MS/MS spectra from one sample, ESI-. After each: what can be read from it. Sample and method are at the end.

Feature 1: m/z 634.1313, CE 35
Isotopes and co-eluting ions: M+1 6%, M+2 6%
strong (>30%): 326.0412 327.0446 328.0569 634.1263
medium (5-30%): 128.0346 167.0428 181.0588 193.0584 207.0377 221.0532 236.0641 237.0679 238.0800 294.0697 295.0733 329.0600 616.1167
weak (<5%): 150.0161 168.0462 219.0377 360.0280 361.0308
Best formula C29H20F3N7O7 as [M-H]-; not identified further. RT = 177 s.
Fragment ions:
m/z 128.0346 C5H6NO3-
m/z 167.0428 C5H6F3N2O-
m/z 193.0584 C7H8F3N2O-
m/z 616.1167 C29H17F3N7O6- loss of H2O
m/z 634.1263 precursor

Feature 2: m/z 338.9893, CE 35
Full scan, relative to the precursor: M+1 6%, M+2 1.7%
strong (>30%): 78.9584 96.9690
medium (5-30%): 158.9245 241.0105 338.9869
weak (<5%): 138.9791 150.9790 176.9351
Likely formula C6H14O12P2 ([M-H]-, ion C6H13O12P2-). Likely class: Organooxygen compounds. Estimated probability 0.99. RT = 173 s.
Ranked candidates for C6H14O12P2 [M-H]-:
Fosfructose, O=P(O)(O)OCC1OC(O)(COP(=O)(O)O)C(O)C1O, p=0.30
1,6-di-O-phosphono-fructose, O=C(COP(=O)(O)O)C(O)C(O)C(O)COP(=O)(O)O, p=0.14
Fructose 2,6-bisphosphate, O=P(O)(O)OCC1OC(CO)(OP(=O)(O)O)C(O)C1O, p=0.13
other, p=0.43
Fragment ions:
m/z 78.9584 O3P-
m/z 96.9690 H2O4P-
m/z 138.9791 C2H4O5P-
m/z 241.0105 C6H10O8P- loss of H3PO4
m/z 338.9869 precursor

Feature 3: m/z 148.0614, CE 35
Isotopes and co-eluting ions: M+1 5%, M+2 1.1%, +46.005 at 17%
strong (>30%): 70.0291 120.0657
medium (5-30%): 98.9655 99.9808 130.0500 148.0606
Ion formula probably C5H10NO4-. Estimated probability 0.78. RT = 182 s.
Ranked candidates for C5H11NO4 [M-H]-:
N-[1,3-dihydroxy-2-(hydroxymethyl)propan-2-yl]formamide, O=CNC(CO)(CO)CO, p=0.36
N-(2,3,4-trihydroxybutyl)formamide, O=CNCC(O)C(O)CO, p=0.10
N-(1,3,4-trihydroxybutan-2-yl)formamide, O=CNC(CO)C(O)CO, p=0.04
other, p=0.50
Fragment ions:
m/z 70.0291 C3H4NO- loss of C2H6O3
m/z 120.0657 C4H10NO3- loss of CO
m/z 130.0500 C5H8NO3- loss of H2O
m/z 148.0606 precursor

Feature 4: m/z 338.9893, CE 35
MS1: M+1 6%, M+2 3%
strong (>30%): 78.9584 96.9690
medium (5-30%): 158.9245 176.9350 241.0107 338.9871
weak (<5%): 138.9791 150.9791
Likely formula C6H14O12P2 ([M-H]-, ion C6H13O12P2-). Likely class: Organooxygen compounds. Estimated probability 0.99. RT = 183 s.
Ranked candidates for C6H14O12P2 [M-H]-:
Fosfructose, O=P(O)(O)OCC1OC(O)(COP(=O)(O)O)C(O)C1O, p=0.30
1,6-di-O-phosphono-fructose, O=C(COP(=O)(O)O)C(O)C(O)C(O)COP(=O)(O)O, p=0.14
Fructose 2,6-bisphosphate, O=P(O)(O)OCC1OC(CO)(OP(=O)(O)O)C(O)C1O, p=0.13
other, p=0.43
Fragment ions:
m/z 78.9584 O3P-
m/z 96.9690 H2O4P-
m/z 241.0107 C6H10O8P- loss of H3PO4
m/z 338.9871 precursor

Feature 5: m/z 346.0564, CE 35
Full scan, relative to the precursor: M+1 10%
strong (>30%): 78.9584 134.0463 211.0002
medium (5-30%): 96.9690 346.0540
The ion is C10H13N5O7P-. Estimated probability 1.00. RT = 175 s.
Fragment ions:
m/z 78.9584 O3P-
m/z 96.9690 H2O4P-
m/z 134.0463 C5H4N5-
m/z 211.0002 C5H8O7P-
m/z 346.0540 precursor

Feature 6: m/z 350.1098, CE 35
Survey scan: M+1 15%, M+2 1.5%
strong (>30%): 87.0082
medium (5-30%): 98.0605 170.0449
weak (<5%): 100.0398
Likely formula C13H21NO10 ([M-H]-, ion C13H20NO10-). Likely class: Organooxygen compounds. Estimated probability 0.96. RT = 188 s.
Ranked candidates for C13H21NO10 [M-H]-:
N-Acetyl-9-O-acetylneuraminic acid, CC(=O)NC1C(O)CC(O)(C(=O)O)OC1C(O)C(O)COC(C)=O, p=0.47
7-O-Acetyl-N-acetylneuraminic acid, CC(=O)NC1C(O)CC(O)(C(=O)O)OC1C(OC(C)=O)C(O)CO, p=0.10
CC(=O)NC(C(O)CC(=O)C(=O)O)C(O)C(O)C(O)COC(C)=O, p=0.05
CC(=O)NC1C(O)CC(O)(C(=O)O)OC1C(O)C(CO)OC(C)=O, p=0.04
CC(=O)NC1C(OC(C)=O)CC(O)(C(=O)O)OC1C(O)C(O)CO, p=0.03
other, p=0.31
Fragment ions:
m/z 87.0082 C3H3O3-
m/z 98.0605 C5H8NO-
m/z 170.0449 C7H8NO4-

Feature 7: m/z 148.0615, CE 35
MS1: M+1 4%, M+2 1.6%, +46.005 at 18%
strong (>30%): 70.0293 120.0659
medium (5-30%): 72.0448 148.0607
Likely formula C5H11NO4 ([M-H]-, ion C5H10NO4-). Estimated probability 0.97. RT = 172 s.
Ranked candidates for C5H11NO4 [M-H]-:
N-[1,3-dihydroxy-2-(hydroxymethyl)propan-2-yl]formamide, O=CNC(CO)(CO)CO, p=0.30
N-(2,3,4-trihydroxybutyl)formamide, O=CNCC(O)C(O)CO, p=0.04
N-(1,3,4-trihydroxybutan-2-yl)formamide, O=CNC(CO)C(O)CO, p=0.04
other, p=0.62
Fragment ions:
m/z 70.0293 C3H4NO- loss of C2H6O3
m/z 72.0448 C3H6NO- loss of C2H4O3
m/z 120.0659 C4H10NO3- loss of CO
m/z 148.0607 precursor

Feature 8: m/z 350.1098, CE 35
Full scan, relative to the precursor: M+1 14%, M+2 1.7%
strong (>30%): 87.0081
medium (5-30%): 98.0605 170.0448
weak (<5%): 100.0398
Likely formula C13H21NO10 ([M-H]-, ion C13H20NO10-). Estimated probability 0.96. RT = 173 s.
Ranked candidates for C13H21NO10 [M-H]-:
N-Acetyl-9-O-acetylneuraminic acid, CC(=O)NC1C(O)CC(O)(C(=O)O)OC1C(O)C(O)COC(C)=O, p=0.47
7-O-Acetyl-N-acetylneuraminic acid, CC(=O)NC1C(O)CC(O)(C(=O)O)OC1C(OC(C)=O)C(O)CO, p=0.10
CC(=O)NC(C(O)CC(=O)C(=O)O)C(O)C(O)C(O)COC(C)=O, p=0.05
CC(=O)NC1C(O)CC(O)(C(=O)O)OC1C(O)C(CO)OC(C)=O, p=0.04
CC(=O)NC1C(OC(C)=O)CC(O)(C(=O)O)OC1C(O)C(O)CO, p=0.03
other, p=0.31
Fragment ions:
m/z 87.0081 C3H3O3-
m/z 98.0605 C5H8NO-
m/z 170.0448 C7H8NO4-

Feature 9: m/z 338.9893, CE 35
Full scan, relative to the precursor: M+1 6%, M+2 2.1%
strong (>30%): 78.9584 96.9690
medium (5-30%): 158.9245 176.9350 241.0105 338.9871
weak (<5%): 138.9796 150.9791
Likely formula C6H14O12P2 ([M-H]-, ion C6H13O12P2-). Likely class: Organooxygen compounds. Estimated probability 0.99. RT = 178 s.
Ranked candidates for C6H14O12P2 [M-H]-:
Fosfructose, O=P(O)(O)OCC1OC(O)(COP(=O)(O)O)C(O)C1O, p=0.30
1,6-di-O-phosphono-fructose, O=C(COP(=O)(O)O)C(O)C(O)C(O)COP(=O)(O)O, p=0.14
Fructose 2,6-bisphosphate, O=P(O)(O)OCC1OC(CO)(OP(=O)(O)O)C(O)C1O, p=0.13
other, p=0.43
Fragment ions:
m/z 78.9584 O3P-
m/z 96.9690 H2O4P-
m/z 138.9796 C2H4O5P-
m/z 241.0105 C6H10O8P- loss of H3PO4
m/z 338.9871 precursor

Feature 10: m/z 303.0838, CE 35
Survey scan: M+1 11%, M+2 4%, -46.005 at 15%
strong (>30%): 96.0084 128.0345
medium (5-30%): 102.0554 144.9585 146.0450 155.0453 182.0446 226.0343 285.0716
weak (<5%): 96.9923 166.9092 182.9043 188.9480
[M-H]-, C11H16N2O8, OC(=O)CCC(NC(=O)C(CC(=O)O)NC(C)=O)C(=O)O, spaglumic acid [level 2]. RT = 184 s.
Fragment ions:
m/z 96.0084 C4H2NO2-
m/z 96.9923 C4HO3-
m/z 102.0554 C4H8NO2-
m/z 128.0345 C5H6NO3- from *C(CC(=O)O)NC(C)=O
m/z 146.0450 C5H8NO4- from *NC(CCC(=O)O)C(=O)O
m/z 155.0453 C6H7N2O3-
m/z 182.0446 C8H8NO4-
m/z 226.0343 C9H8NO6- loss of C2H7NO2
m/z 285.0716 C11H13N2O7- loss of H2O

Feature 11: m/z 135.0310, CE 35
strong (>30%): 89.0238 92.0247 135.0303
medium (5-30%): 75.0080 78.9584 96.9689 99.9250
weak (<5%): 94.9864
The ion is C5H3N4O-. Estimated probability 0.99. RT = 186 s.
Fragment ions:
m/z 92.0247 C4H2N3- loss of HNCO
m/z 135.0303 precursor

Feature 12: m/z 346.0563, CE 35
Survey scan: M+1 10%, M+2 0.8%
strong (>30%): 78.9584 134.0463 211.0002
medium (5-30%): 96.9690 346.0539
The ion is C10H13N5O7P-. Likely class: Purine nucleotides. Estimated probability 1.00. RT = 185 s.
Fragment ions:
m/z 78.9584 O3P-
m/z 96.9690 H2O4P-
m/z 134.0463 C5H4N5-
m/z 211.0002 C5H8O7P-
m/z 346.0539 precursor

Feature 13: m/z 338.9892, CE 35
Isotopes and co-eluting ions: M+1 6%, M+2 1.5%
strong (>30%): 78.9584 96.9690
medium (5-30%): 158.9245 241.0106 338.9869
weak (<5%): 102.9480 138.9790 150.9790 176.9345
Likely formula C6H14O12P2 ([M-H]-, ion C6H13O12P2-). Likely class: Organooxygen compounds. Estimated probability 0.99. RT = 189 s.
Ranked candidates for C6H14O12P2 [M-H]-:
Fosfructose, O=P(O)(O)OCC1OC(O)(COP(=O)(O)O)C(O)C1O, p=0.30
1,6-di-O-phosphono-fructose, O=C(COP(=O)(O)O)C(O)C(O)C(O)COP(=O)(O)O, p=0.14
Fructose 2,6-bisphosphate, O=P(O)(O)OCC1OC(CO)(OP(=O)(O)O)C(O)C1O, p=0.13
other, p=0.43
Fragment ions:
m/z 78.9584 O3P-
m/z 96.9690 H2O4P-
m/z 241.0106 C6H10O8P- loss of H3PO4
m/z 338.9869 precursor

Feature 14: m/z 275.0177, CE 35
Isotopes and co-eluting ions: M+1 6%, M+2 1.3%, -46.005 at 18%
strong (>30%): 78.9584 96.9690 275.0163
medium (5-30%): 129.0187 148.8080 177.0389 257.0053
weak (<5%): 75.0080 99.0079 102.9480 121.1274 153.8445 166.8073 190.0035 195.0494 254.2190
C6H13O10P, seen as [M-H]-. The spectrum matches 6-phosphogluconic acid, C(O)(COP(=O)(O)O)C(O)C(O)C(O)C(=O)O (MSI level 2). RT = 171 s.
Fragment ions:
m/z 75.0080 C2H3O3-
m/z 78.9584 O3P- metaphosphate
m/z 96.9690 H2O4P- dihydrogen phosphate
m/z 99.0079 C4H3O3-
m/z 129.0187 C5H5O4-
m/z 177.0389 C6H9O6- from *CC(O)C(O)C(O)C(O)C(=O)O
m/z 195.0494 C6H11O7- from *OCC(O)C(O)C(O)C(O)C(=O)O
m/z 257.0053 C6H10O9P- loss of H2O
m/z 275.0163 precursor

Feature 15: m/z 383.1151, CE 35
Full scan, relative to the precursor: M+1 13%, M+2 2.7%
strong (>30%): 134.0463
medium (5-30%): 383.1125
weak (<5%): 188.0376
[M-H]- of S-adenosylhomocysteine (C14H20N6O5S); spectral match. Nc1ncnc2c1ncn2C1OC(CSCCC(N)C(=O)O)C(O)C1O. (Nucleosides, nucleotides, and analogues > 5-deoxyribonucleosides). RT = 175 s.
Fragment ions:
m/z 134.0463 C5H4N5- deprotonated adenine
m/z 188.0376 C7H10NO3S-
m/z 383.1125 precursor

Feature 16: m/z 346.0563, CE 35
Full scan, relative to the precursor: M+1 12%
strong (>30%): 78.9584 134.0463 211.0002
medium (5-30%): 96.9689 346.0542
The ion is C10H13N5O7P-. Estimated probability 1.00. RT = 180 s.
Fragment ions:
m/z 78.9584 O3P-
m/z 96.9689 H2O4P-
m/z 134.0463 C5H4N5-
m/z 211.0002 C5H8O7P-
m/z 346.0542 precursor

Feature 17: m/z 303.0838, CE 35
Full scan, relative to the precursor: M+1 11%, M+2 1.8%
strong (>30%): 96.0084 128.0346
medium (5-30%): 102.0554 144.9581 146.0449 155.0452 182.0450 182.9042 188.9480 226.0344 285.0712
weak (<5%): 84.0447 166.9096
C11H16N2O8, seen as [M-H]-. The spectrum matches spaglumic acid, C(CC(=O)O)C(NC(=O)C(CC(=O)O)NC(C)=O)C(=O)O (MSI level 2). Isomers are not excluded. RT = 179 s.
Fragment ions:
m/z 84.0447 C4H6NO-
m/z 96.0084 C4H2NO2-
m/z 102.0554 C4H8NO2-
m/z 128.0346 C5H6NO3- from *C(CC(=O)O)NC(C)=O
m/z 146.0449 C5H8NO4- from *NC(CCC(=O)O)C(=O)O
m/z 155.0452 C6H7N2O3-
m/z 182.0450 C8H8NO4-
m/z 226.0344 C9H8NO6- loss of C2H7NO2
m/z 285.0712 C11H13N2O7- loss of H2O

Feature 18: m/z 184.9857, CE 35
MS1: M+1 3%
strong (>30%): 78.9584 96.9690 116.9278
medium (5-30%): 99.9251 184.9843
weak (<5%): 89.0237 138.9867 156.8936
Likely formula C3H7O7P ([M-H]-, ion C3H6O7P-). Estimated probability 0.99. RT = 173 s.
Ranked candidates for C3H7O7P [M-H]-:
2-phosphoglyceric acid, O=C(O)C(CO)OP(=O)(O)O, p=0.34
3-phosphoglyceric acid, O=C(O)C(O)COP(=O)(O)O, p=0.30
phosphono 2,3-dihydroxypropanoate, O=C(OP(=O)(O)O)C(O)CO, p=0.04
other, p=0.32
Fragment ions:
m/z 78.9584 O3P-
m/z 96.9690 H2O4P- loss of C3H4O3
m/z 184.9843 precursor

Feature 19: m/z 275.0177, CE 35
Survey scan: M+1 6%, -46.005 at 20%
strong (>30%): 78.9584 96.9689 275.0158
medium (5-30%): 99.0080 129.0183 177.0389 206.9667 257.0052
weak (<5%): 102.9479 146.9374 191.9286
Neutral formula C6H13O10P ([M-H]-); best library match 6-phosphogluconic acid, SMILES O=C(O)C(O)C(O)C(O)C(O)COP(=O)(O)O. (Organic oxygen compounds > Organooxygen compounds). RT = 186 s.
Fragment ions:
m/z 78.9584 O3P- metaphosphate
m/z 96.9689 H2O4P- dihydrogen phosphate
m/z 99.0080 C4H3O3-
m/z 129.0183 C5H5O4-
m/z 177.0389 C6H9O6- from *CC(O)C(O)C(O)C(O)C(=O)O
m/z 257.0052 C6H10O9P- loss of H2O
m/z 275.0158 precursor

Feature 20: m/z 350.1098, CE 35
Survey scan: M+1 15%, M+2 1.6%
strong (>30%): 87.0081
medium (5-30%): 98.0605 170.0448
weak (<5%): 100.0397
The ion is C13H20NO10-. Likely class: Organooxygen compounds. Estimated probability 1.00. RT = 183 s.
Fragment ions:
m/z 87.0081 C3H3O3-
m/z 98.0605 C5H8NO-
m/z 170.0448 C7H8NO4-

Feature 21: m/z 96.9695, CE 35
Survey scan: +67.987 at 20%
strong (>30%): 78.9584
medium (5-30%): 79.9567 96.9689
The ion is H2O4P-. May be an in-source fragment. Estimated probability 0.94. RT = 190 s.
Fragment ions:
m/z 78.9584 O3P- loss of H2O
m/z 96.9689 precursor

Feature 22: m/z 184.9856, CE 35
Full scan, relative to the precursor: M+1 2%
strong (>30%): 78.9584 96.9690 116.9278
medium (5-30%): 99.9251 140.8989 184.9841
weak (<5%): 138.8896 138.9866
Likely formula C3H7O7P ([M-H]-, ion C3H6O7P-). Estimated probability 0.99. RT = 189 s.
Ranked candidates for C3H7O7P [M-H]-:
2-phosphoglyceric acid, O=C(O)C(CO)OP(=O)(O)O, p=0.34
3-phosphoglyceric acid, O=C(O)C(O)COP(=O)(O)O, p=0.30
phosphono 2,3-dihydroxypropanoate, O=C(OP(=O)(O)O)C(O)CO, p=0.04
other, p=0.32
Fragment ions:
m/z 78.9584 O3P-
m/z 96.9690 H2O4P- loss of C3H4O3
m/z 184.9841 precursor

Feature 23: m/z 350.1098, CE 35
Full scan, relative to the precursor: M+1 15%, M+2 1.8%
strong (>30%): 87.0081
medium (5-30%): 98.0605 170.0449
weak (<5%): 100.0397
The ion is C13H20NO10-. Likely class: Organooxygen compounds. Estimated probability 1.00. RT = 178 s.
Fragment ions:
m/z 87.0081 C3H3O3-
m/z 98.0605 C5H8NO-
m/z 170.0449 C7H8NO4-

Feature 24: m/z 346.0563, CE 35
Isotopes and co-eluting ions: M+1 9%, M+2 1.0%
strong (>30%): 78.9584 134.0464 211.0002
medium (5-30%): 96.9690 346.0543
The ion is C10H13N5O7P-. Likely class: Purine nucleotides. Estimated probability 1.00. RT = 190 s.
Fragment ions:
m/z 78.9584 O3P-
m/z 96.9690 H2O4P-
m/z 134.0464 C5H4N5-
m/z 211.0002 C5H8O7P-
m/z 346.0543 precursor

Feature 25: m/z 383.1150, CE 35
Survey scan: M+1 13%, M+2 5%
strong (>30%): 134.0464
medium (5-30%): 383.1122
S-adenosylhomocysteine, Nc1ncnc2c1ncn2C1OC(CSCCC(N)C(=O)O)C(O)C1O; C14H20N6O5S, [M-H]-. No standard was run. Likely class: 5'-deoxyribonucleosides. Estimated probability 0.95. RT = 180 s.
Ranked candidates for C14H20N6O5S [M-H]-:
S-adenosylhomocysteine, Nc1ncnc2c1ncn2C1OC(CSCCC(N)C(=O)O)C(O)C1O, p=0.95
other, p=0.05
Fragment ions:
m/z 134.0464 C5H4N5- deprotonated adenine
m/z 383.1122 precursor

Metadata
Source: Homo sapiens
Instrument: Thermo Fusion Tribrid Orbitrap
Study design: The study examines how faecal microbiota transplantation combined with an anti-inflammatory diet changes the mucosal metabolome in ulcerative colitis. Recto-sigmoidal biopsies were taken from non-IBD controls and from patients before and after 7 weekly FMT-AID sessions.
Material: colon biopsy
Treatment: none (non-IBD control)
Clinical group: non-IBD control
Sample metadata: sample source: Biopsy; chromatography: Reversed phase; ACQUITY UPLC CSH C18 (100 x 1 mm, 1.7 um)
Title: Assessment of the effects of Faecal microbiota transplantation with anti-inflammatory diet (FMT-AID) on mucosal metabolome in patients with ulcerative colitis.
